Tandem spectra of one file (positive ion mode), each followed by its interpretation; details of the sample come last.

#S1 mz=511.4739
53.0032 4
57.0708 100 C4H9+
71.0863 99 C5H11+
85.1020 58 C6H13+
99.1173 4
101.0604 40 C5H9O2+
111.0445 39 C6H7O2+
116.0536 3
126.8285 3
129.0549 29 C6H9O3+
142.1451 3
147.0653 15 C6H11O4+
237.1360 3
304.9466 3
-> Composition C32H63O4+; not identified further. Class: Fatty Acyls. Estimated probability 0.98. Elutes at 43.3 min.

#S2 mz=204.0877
55.0551 100 C4H7+
56.0585 3
57.0707 20 C4H9+
72.0815 24 C4H10N+
86.0972 20 C5H12N+
87.0272 6 C4H7S+
88.0221 15 C3H6NS+
89.0426 64 C4H9S+
116.0534 2
118.0691 12 C5H12NS+ loss of C4H6S
128.1438 36 C8H18N+ loss of CS2
130.0688 18 C6H12NS+ loss of C3H6S
148.0256 9 C5H10NS2+ loss of C4H8
149.0236 9
204.0880 67 C9H18NS2+ (precursor)
-> Composition C9H18NS2+; not identified further. Estimated probability 0.94. Elutes at 42.9 min.

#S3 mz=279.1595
57.0707 15 C4H9+
149.0237 100 C8H5O3+
150.0271 6
157.0886 5
171.1049 4
172.0760 15
264.0932 24
-> Likely formula C16H22O4 ([M+H]+, ion C16H23O4+). Class: Benzene and substituted derivatives. Estimated probability 0.95. Elutes at 43.2 min.
Chance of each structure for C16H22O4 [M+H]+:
  Dibutyl phthalate, CCCCOC(=O)c1ccccc1C(=O)OCCCC: 47%
  Diisobutyl phthalate, CC(C)COC(=O)c1ccccc1C(=O)OCC(C)C: 9%
  MEHP, CCCCC(CC)COC(=O)c1ccccc1C(=O)O: 4%
  Octyl hydrogen phthalate, CCCCCCCCOC(=O)c1ccccc1C(=O)O: 3%
  something else: 37%

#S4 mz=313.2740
57.0706 100 C4H9+
67.0551 25 C5H7+
71.0864 60 C5H11+
81.0705 50 C6H9+
83.0861 36 C6H11+
90.8957 22
95.0863 48 C7H11+
109.1018 37 C8H13+
111.1173 22 C8H15+
253.0501 24
268.2626 36
313.2696 55
-> Composition C19H37O3+; not identified further. Class: Glycerolipids. Estimated probability 1.00. Elutes at 44.0 min.

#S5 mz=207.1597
57.0344 3
57.0708 6 C4H9+
59.0500 37 C3H7O+
73.0656 100 C4H9O+
89.0604 2
95.0862 3
131.1068 3
-> Likely formula C10H22O4 ([M+H]+, ion C10H23O4+). Class: Organooxygen compounds. Estimated probability 0.94. Elutes at 41.4 min.
Chance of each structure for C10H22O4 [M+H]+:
  COCC(C)OCC(C)OCC(C)O: 37%
  2-[2-(2-methoxypropoxy)propoxy]propan-1-ol, COC(C)COC(C)COC(C)CO: 7%
  1-[2-(2-methoxypropoxy)propoxy]propan-2-ol, COC(C)COC(C)COCC(C)O: 5%
  something else: 51%

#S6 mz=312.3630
57.0707 2 C4H9+
62.0318 1
62.9695 1
71.0862 2 C5H11+
77.9174 1
83.0862 2 C6H11+
85.1015 2 C6H13+
95.0861 2
112.9443 2
130.1593 2 C8H20N+
268.2651 2
312.3629 100 C21H46N+ (precursor)
-> Composition C21H46N+; not identified further. Estimated probability 0.96. Elutes at 44.6 min.

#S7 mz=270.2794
57.0706 2 C4H9+
69.0706 3 C5H9+
71.0861 2 C5H11+
81.0704 2 C6H9+
83.0859 2 C6H11+
85.1018 2 C6H13+
87.9041 1
97.1018 3 C7H13+
109.1008 1 C8H13+
139.0443 1
173.9605 1
240.2321 1
270.2796 100 C17H36NO+ (precursor)
-> Composition C17H36NO+; not identified further. Estimated probability 0.98. Elutes at 43.0 min.

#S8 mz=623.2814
57.0709 5 C4H9+
76.1082 4
140.1438 18 C9H18N+
171.0372 4
172.1159 6 C9H18NS+
181.0661 5
202.0687 100 C12H12NS+
203.0769 69 C7H12FN4S+
259.2748 4
261.2329 4
369.0547 33 C16H11N5O4S+•
439.3971 4
-> Level 4: C32H39FN6O4S | [M+H]+. Elutes at 41.9 min.

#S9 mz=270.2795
56.9045 2
57.0707 11 C4H9+
62.9909 2
69.0706 8 C5H9+
71.0862 7 C5H11+
71.9914 2
81.0705 7 C6H9+
83.0861 6 C6H11+
85.1017 3 C6H13+
95.0862 7 C7H11+
97.1016 7 C7H13+
109.1015 6 C8H13+
123.1170 2 C9H15+
135.1169 2 C10H15+
149.1333 1
157.0836 5
240.2323 6
270.2795 100 C17H36NO+ (precursor)
-> Composition C17H36NO+; not identified further. Estimated probability 0.97. Elutes at 42.2 min.

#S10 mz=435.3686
71.0863 31 C5H11+
85.1018 20 C6H13+
89.0604 100
98.9847 42
133.0861 26
157.0836 61
213.1464 10
376.2592 8
-> Likely formula C24H50O6 ([M+H]+, ion C24H51O6+). Class: Organooxygen compounds. Estimated probability 0.91. Elutes at 42.8 min.
Chance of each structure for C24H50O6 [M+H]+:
  CCCCCCCCCCCCCCOCCOCCOCCOCCOCCO: 49%
  something else: 51%

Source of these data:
Source given for the study: environmental samples
Study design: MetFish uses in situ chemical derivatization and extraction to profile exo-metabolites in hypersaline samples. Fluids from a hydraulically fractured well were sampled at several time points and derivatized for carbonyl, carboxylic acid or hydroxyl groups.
This injection: material: fracking fluid; method: amino acid targeted analysis
Dataset: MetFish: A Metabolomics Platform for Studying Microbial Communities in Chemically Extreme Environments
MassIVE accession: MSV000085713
